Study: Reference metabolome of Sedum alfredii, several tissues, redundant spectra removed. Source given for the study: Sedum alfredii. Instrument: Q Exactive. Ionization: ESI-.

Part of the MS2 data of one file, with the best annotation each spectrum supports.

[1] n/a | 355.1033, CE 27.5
(103.0038,26)
(133.0293,24)
(134.0374,587) C8H6O2-•
(137.0241,66) C7H5O3-
(149.0609,187) C9H9O2-
(178.0271,310) C9H6O4-•
(193.0505,1000) C10H9O4-
(194.0539,65)
Call: Feruloyl Hexoside, COc1cc(C=CC(=O)OC2OC(CO)C(O)C(O)C2O)ccc1O or a close isomer (C16H20O9, [M-H]-). Likely class: Cinnamic acids and derivatives.
Candidates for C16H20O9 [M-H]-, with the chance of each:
41% Feruloyl Hexoside, COc1cc(C=CC(=O)OC2OC(CO)C(O)C(O)C2O)ccc1O
59% none of these

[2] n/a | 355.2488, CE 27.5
(57.0345,355) C3H5O-
(69.0343,19) C4H5O-
(85.0659,191) C5H9O-
(101.0973,18) C6H13O-
(129.0923,138) C7H13O2-
(143.1078,219) C8H15O2-
(167.1441,83) C11H19O-
(181.1600,137) C12H21O-
(209.1542,21)
(235.2071,29) C16H27O-
(267.2327,118)
(311.2590,289)
(312.2628,27)
(355.2487,1000) precursor
Call: C20H35O5-; most likely C20H36O5 as [M-H]-. No structure assigned.

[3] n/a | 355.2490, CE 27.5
(57.0345,353) C3H5O-
(69.0346,16) C4H5O-
(85.0659,193) C5H9O-
(101.0972,20) C6H13O-
(129.0921,141) C7H13O2-
(143.1077,232) C8H15O2-
(167.1443,79) C11H19O-
(181.1599,140) C12H21O-
(209.1544,17)
(235.2075,33) C16H27O-
(267.2328,109)
(311.2591,279)
(312.2625,37)
(355.2489,1000) precursor
Call: C20H35O5-; most likely C20H36O5 as [M-H]-. No structure assigned.

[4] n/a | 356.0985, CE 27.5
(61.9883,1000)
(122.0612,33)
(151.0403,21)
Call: Ion formula probably C15H18NO9-.

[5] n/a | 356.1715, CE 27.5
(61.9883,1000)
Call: Ion formula C17H26NO7-; adduct and structure open.

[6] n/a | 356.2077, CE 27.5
(59.0136,76) C2H3O2-
(59.0253,50)
(61.9883,1000)
(83.0140,215) C4H3O2-
(121.0294,154) C7H5O2-
(227.1046,53)
(231.9035,55)
(238.3007,54)
(250.0395,47)
Call: Ion formula C18H30NO6-; adduct and structure open.

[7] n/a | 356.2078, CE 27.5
(59.0137,94) C2H3O2-
(61.9883,1000)
(83.0138,207) C4H3O2-
(113.0375,57)
(121.0297,100) C7H5O2-
Call: Ion formula C18H30NO6-; adduct and structure open.

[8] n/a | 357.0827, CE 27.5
(59.0138,52) C2H3O2-
(71.0138,55) C3H3O2-
(75.0087,317) C2H3O3-
(85.0295,22)
(87.0087,56) C3H3O3-
(99.0088,75) C4H3O3-
(129.0194,209) C5H5O4-
(135.0452,101) C8H7O2-
(161.0243,39)
(177.0407,44) C6H9O6-
(179.0346,53) C9H7O4-
(195.0509,1000) C6H11O7-
(196.0544,45)
(357.0827,179) precursor
Call: C15H17O10-; most likely C15H18O10 as [M-H]-. No structure assigned.
Candidates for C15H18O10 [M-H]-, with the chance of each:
12% O=C(C=Cc1ccc(O)c(O)c1)OC(C(=O)O)C(O)C(O)C(O)CO (in silico)
7% O=C(C=Cc1ccc(O)c(O)c1)OCC(O)C(O)C(O)C(O)C(=O)O (in silico)
4% O=C(C=Cc1ccc(O)c(O)c1)OC(=O)C(O)C(O)C(O)C(O)CO
77% none of these

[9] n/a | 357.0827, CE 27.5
(59.0138,52) C2H3O2-
(71.0139,68) C3H3O2-
(75.0087,271) C2H3O3-
(87.0087,55) C3H3O3-
(94.0294,29)
(99.0088,78) C4H3O3-
(129.0194,186) C5H5O4-
(135.0452,97) C8H7O2-
(161.0246,46) C9H5O3-
(177.0410,43) C6H9O6-
(179.0351,57) C9H7O4-
(195.0509,1000) C6H11O7-
(196.0542,39)
(357.0825,170) precursor
Call: C15H17O10-; most likely C15H18O10 as [M-H]-. No structure assigned.
Candidates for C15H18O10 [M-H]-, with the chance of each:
12% O=C(C=Cc1ccc(O)c(O)c1)OC(C(=O)O)C(O)C(O)C(O)CO (in silico)
7% O=C(C=Cc1ccc(O)c(O)c1)OCC(O)C(O)C(O)C(O)C(=O)O (in silico)
4% O=C(C=Cc1ccc(O)c(O)c1)OC(=O)C(O)C(O)C(O)C(O)CO
77% none of these

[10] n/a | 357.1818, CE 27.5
(83.0138,48) C4H3O2-
(106.0424,318) C7H6O-•
(108.0217,79)
(121.0296,24)
(137.0608,131) C8H9O2-
(138.0318,23)
(162.0924,1000) C10H12NO-
(163.0961,50)
(256.1712,21)
(300.1603,925)
(301.1638,95)
Call: C20H25N2O4-; most likely C20H26N2O4 as [M-H]-. No structure assigned. Likely class: Benzene and substituted derivatives.

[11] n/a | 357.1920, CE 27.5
(57.0346,24) C3H5O-
(59.0138,1000) C2H3O2-
(61.9883,44)
(71.0138,74) C3H3O2-
(73.0295,24) C3H5O2-
(83.0139,49)
(85.0295,35) C4H5O2-
(101.0245,38) C4H5O3-
(113.0244,26) C5H5O3-
(121.0299,22)
(161.0460,32)
(171.1027,54)
(313.2758,25)
(315.1810,45)
Call: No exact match. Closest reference: 2-[(2E)-4-ethenyl-2,5-dimethylhexa-2,5-dienoxy]-6-(hydroxymethyl)oxane-3,4,5-triol, C=CC(C=C(C)COC1OC(CO)C(O)C(O)C1O)C(=C)C ([M+CH3COO]- 373.1868), shifted by -15.9949 (-O). (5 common, 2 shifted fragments) Ion C18H29O7-, neutral C16H26O5. Reads as one oxygen fewer (a deoxy form). Treat the relationship as a lead only.

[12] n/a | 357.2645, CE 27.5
(57.0345,146) C3H5O-
(71.0502,327) C4H7O-
(83.0139,47) C4H3O2-
(85.0659,52) C5H9O-
(97.0661,45) C6H9O-
(113.0972,75) C7H13O-
(121.0294,99) C7H5O2-
(139.1125,71) C9H15O-
(153.1284,114) C10H17O-
(157.1234,175) C9H17O2-
(171.1391,196) C10H19O2-
(313.2749,562) C19H37O3- (loss of CO2)
(314.2790,39)
(357.2644,1000) precursor
Call: Ion formula C20H37O5-; adduct and structure open.

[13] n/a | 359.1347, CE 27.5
(59.0138,185) C2H3O2-
(71.0138,115) C3H3O2-
(109.0295,122) C6H5O2-
(115.0038,118) C4H3O4-
(139.1130,182) C9H15O-
(161.0244,72) C9H5O3-
(181.1237,84) C11H17O2-
(183.1026,265) C10H15O3-
(241.0503,108)
(243.1237,1000) C12H19O5-
(244.1270,95)
(299.0929,58)
(313.1075,67)
(344.1265,162)
Call: C16H23O9-; most likely C16H24O9 as [M-H]-. No structure assigned.

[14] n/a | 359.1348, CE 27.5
(59.0138,131) C2H3O2-
(70.0715,20)
(71.0138,46) C3H3O2-
(103.0037,1000) C3H3O4-
(104.0071,20)
(183.1025,154) C10H15O3-
(197.1182,75) C11H17O3-
(225.1137,25)
(359.1348,60) precursor
Call: C16H23O9-; most likely C16H24O9 as [M-H]-. No structure assigned.

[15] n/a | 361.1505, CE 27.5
(59.0138,313) C2H3O2-
(61.9883,47)
(71.0138,85) C3H3O2-
(73.0295,69) C3H5O2-
(83.0139,123) C4H3O2-
(89.0244,41) C3H5O3-
(101.0244,42) C4H5O3-
(103.0037,1000) C3H3O4-
(104.0073,26)
(113.0246,55) C5H5O3-
(185.1181,78) C10H17O3-
(301.2017,21)
(319.2128,28)
(361.1492,56) precursor
Call: Ion formula C16H25O9-; adduct and structure open.

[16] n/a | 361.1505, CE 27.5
(59.0138,109) C2H3O2-
(71.0138,66) C3H3O2-
(75.0086,50) C2H3O3-
(87.0451,29)
(103.0037,174) C3H3O4-
(137.0974,108) C9H13O-
(155.1078,1000) C9H15O2-
(156.1105,44)
(183.1019,76)
(185.1173,34)
(199.0975,976) C10H15O4-
(200.1010,71)
(241.1086,82) C12H17O5-
(361.1501,147) precursor
Call: C16H25O9-; most likely C16H26O9 as [M-H]-. No structure assigned.
Candidates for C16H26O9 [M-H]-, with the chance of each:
7% CC(=CCCC(C)CC(=O)O)C(=O)OC1OC(CO)C(O)C(O)C1O (in silico)
3% CC(CC=CCC(C)C(=O)OC1OC(CO)C(O)C(O)C1O)C(=O)O (in silico)
90% none of these

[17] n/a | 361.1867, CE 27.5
(57.0345,17) C3H5O-
(59.0138,174) C2H3O2-
(71.0138,129) C3H3O2-
(73.0295,51) C3H5O2-
(83.0139,34) C4H3O2-
(85.0295,70) C4H5O2-
(89.0246,25) C3H5O3-
(101.0245,120) C4H5O3-
(113.0247,31) C5H5O3-
(165.0554,16) C9H9O3-
(181.1235,17) C11H17O2-
(199.1339,53) C11H19O3-
(209.1181,32) C12H17O3-
(361.1870,1000) precursor
Call: C17H29O8-; most likely C17H30O8 as [M-H]-. No structure assigned.

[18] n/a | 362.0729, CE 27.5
(59.0139,59) C2H3O2-
(61.9883,1000)
(71.0139,20)
(110.0246,36)
(123.0089,26)
Call: The ion is best explained as C13H16NO11-.

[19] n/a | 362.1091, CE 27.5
(59.0138,277) C2H3O2-
(61.9883,1000)
(66.0349,37)
(71.0139,22)
(90.9860,28)
(102.9858,46)
(112.0226,109)
(283.0497,33)
Call: Formula only (level 4): ion C14H20NO10-; adduct uncertain.

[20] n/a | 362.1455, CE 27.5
(59.0138,1000) C2H3O2-
(140.0718,134) C7H10NO2-
Call: Ion formula C15H24NO9-; adduct and structure open.

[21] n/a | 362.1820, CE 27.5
(59.0138,81) C2H3O2-
(61.9883,1000)
(71.0139,33)
(101.0247,25)
(161.0242,83) C9H5O3-
(165.0561,56) C9H9O3-
(201.1495,83) C11H21O3-
Call: Ion formula probably C16H28NO8-.

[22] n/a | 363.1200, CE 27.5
(59.0138,120) C2H3O2-
(61.9883,256)
(82.0298,366) C4H4NO-
(113.0245,76) C5H5O3-
(113.0610,76) C6H9O2-
(118.9807,77)
(136.0405,264) C7H6NO2-
(164.0354,432) C8H6NO3-
(194.0460,211) C9H8NO4-
(196.0615,241) C9H10NO4-
(267.0721,132)
(287.1037,1000) C15H15N2O4- (loss of C2H4O3)
(288.1085,102)
(331.0934,490)
Call: Ion formula C17H19N2O7-; adduct and structure open.

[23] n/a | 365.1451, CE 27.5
(59.0138,167) C2H3O2-
(61.9883,51)
(71.0139,129) C3H3O2-
(75.0088,155) C2H3O3-
(85.0295,147) C4H5O2-
(87.0088,63) C3H3O3-
(95.0140,43) C5H3O2-
(99.0088,78) C4H3O3-
(113.0245,211) C5H5O3-
(115.0765,1000) C6H11O2-
(116.0797,37)
(119.0502,39)
(249.0615,145) C9H13O8-
(365.1450,731) precursor
Call: C15H25O10-; most likely C15H26O10 as [M-H]-. No structure assigned. Likely class: Fatty Acyls.

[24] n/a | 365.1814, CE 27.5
(59.0138,1000) C2H3O2-
(71.0138,69) C3H3O2-
(85.0297,30)
(89.0243,52) C3H5O3-
(101.0244,51) C4H5O3-
(113.0243,33)
(119.0352,21)
(161.0455,34)
(203.1290,48) C10H19O4-
(305.1604,103)
(365.1808,172) precursor
Call: Ion formula C16H29O9-; adduct and structure open. Likely class: Fatty Acyls.

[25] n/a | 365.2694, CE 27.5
(59.0137,8)
(61.9883,8)
(116.9287,12)
(155.1449,9)
(163.1131,11)
(165.1284,19) C11H17O-
(181.1232,16) C11H17O2-
(199.1339,285) C11H19O3-
(200.1373,18)
(209.1179,6)
(347.2589,55)
(348.2637,10)
(363.2553,8)
(365.2694,1000) precursor
Call: Ion formula C22H37O4-; adduct and structure open.

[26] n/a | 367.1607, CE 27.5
(55.0188,55) C3H3O-
(59.0138,319) C2H3O2-
(71.0138,528) C3H3O2-
(73.0294,289) C3H5O2-
(83.0139,109) C4H3O2-
(85.0295,280) C4H5O2-
(89.0244,125) C3H5O3-
(99.0087,101) C4H3O3-
(101.0244,574) C4H5O3-
(113.0245,194) C5H5O3-
(161.0455,210) C6H9O5-
(235.1185,966) C10H19O6-
(236.1225,61)
(367.1605,1000) precursor
Call: C15H27O10-; most likely C15H28O10 as [M-H]-. No structure assigned.

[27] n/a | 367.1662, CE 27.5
(92.0506,570) C6H6N-
(100.0768,609) C5H10NO-
(136.0404,817) C7H6NO2-
(137.0438,29)
(144.0455,34) C9H6NO-
(161.0724,21)
(202.1237,29)
(204.1391,36)
(222.0923,571) C15H12NO-
(223.0957,47)
(367.1659,1000) precursor
Call: C21H23N2O4-; most likely C21H24N2O4 as [M-H]-. No structure assigned. Likely class: Carboxylic acids and derivatives.

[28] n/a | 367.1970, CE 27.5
(59.0138,1000) C2H3O2-
(61.9883,80)
(71.0138,91) C3H3O2-
(73.0295,26) C3H5O2-
(83.0140,26) C4H3O2-
(85.0296,39) C4H5O2-
(89.0245,38)
(101.0244,69) C4H5O3-
(113.0244,34) C5H5O3-
(134.0376,28)
(161.0455,77) C6H9O5-
(205.1236,26)
(307.1764,153) C14H27O7- (loss of C2H4O2)
(349.6559,30)
Call: Level 3: related to the [M+HCOO]- ion of 2-(hydroxymethyl)-6-(3-hydroxy-6-methylheptoxy)oxane-3,4,5-triol, CC(C)CCC(O)CCOC1OC(CO)C(O)C(O)C1O, with +CH2 (+14.0157 Da). 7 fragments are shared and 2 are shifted. Formula C15H30O7, [M+HCOO]-. Probably one more CH2 (methylated form or homolog); the site is not known. The formula is firmer than the structure.

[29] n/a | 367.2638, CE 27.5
(61.9883,18)
(149.0972,770) C10H13O-
(150.1005,44)
(205.1597,809) C14H21O-
(206.1632,53)
(367.2642,1000) precursor
Call: C25H35O2-; most likely C25H36O2 as [M-H]-. No structure assigned. Likely class: Benzene and substituted derivatives.
Candidates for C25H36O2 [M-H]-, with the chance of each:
18% CC(C)(C)CC(C)(C)c1ccc(O)c(Cc2cc(C(C)(C)C)ccc2O)c1 (in silico)
4% CC(C)(C)c1cc(Cc2cccc(C(C)(C)C)c2O)c(O)c(C(C)(C)C)c1
3% CC(C)(C)c1ccc(O)c(Cc2cc(C(C)(C)C)cc(C(C)(C)C)c2O)c1 (in silico)
75% none of these

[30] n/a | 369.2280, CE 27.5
(59.0138,31)
(61.9883,44)
(73.0294,1000) C3H5O2-
(74.0328,22)
(97.0658,21)
(104.0506,25)
(125.0609,85) C7H9O2-
(136.0768,25)
(149.0610,30)
(369.2279,723) precursor
Call: C20H33O6-; most likely C20H34O6 as [M-H]-. No structure assigned.
